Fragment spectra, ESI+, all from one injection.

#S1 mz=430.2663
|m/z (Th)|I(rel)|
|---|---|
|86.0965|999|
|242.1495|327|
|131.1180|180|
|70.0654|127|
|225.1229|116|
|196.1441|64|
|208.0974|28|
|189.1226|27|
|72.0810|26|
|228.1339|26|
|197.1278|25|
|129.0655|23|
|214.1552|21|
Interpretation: Ion C19H36N5O6+, likely [M+H]+ of C19H35N5O6; structure open. Class: Carboxylic acids and derivatives. Observed at 2.4 min.
Annotated peaks: 242.1495: C11H20N3O3+; 225.1229: C11H17N2O3+; 196.1441: C10H18N3O+; 131.1180: C6H15N2O+; 86.0965: C5H12N+; 70.0654: C4H8N+
Candidates for C19H35N5O6 [M+H]+, with the chance of each: CC(C)CC(N)C(=O)NC(CCC(N)=O)C(=O)NC(C)C(=O)NC(C(=O)O)C(C)C: 0.24; CCC(C)C(N)C(=O)NC(CCC(N)=O)C(=O)NC(C)C(=O)NC(C(=O)O)C(C)C (in silico): 0.15; other: 0.61

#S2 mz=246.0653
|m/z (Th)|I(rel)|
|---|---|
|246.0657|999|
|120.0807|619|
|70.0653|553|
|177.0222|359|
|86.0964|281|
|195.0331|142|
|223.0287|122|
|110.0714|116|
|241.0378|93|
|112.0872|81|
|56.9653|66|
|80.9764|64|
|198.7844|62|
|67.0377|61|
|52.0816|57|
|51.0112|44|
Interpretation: C12H14ClNO, seen as [M+Na]+; assigned to Norketamine, NC1(c2ccccc2Cl)CCCCC1=O. Class: Benzene and substituted derivatives. Another ion of the same compound would help confirm this. Observed at 2.4 min.
Annotated peaks: 246.0657: precursor; 120.0807: C8H10N+; 86.0964: C5H12N+; 70.0653: C4H8N+

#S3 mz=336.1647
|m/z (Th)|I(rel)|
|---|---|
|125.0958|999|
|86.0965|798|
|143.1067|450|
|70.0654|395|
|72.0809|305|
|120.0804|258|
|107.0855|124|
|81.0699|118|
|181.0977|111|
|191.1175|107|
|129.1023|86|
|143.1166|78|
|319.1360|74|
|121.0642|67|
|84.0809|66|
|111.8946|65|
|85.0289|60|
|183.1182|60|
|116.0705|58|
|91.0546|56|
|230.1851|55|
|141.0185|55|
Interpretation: The ion is C14H26NO8+. Observed at 2.5 min.
Annotated peaks: 143.1067: C8H15O2+; 141.0185: C6H5O4+; 125.0958: C8H13O+; 121.0642: C8H9O+; 107.0855: C8H11+; 91.0546: C7H7+; 85.0289: C4H5O2+; 81.0699: C6H9+

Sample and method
Organism: Mus musculus
Instrument: Q Exactive
Preparation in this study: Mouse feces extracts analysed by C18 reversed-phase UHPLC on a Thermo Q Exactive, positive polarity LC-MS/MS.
Medium: high-fat diet
Material: feces
Title: SEED - Fpr1
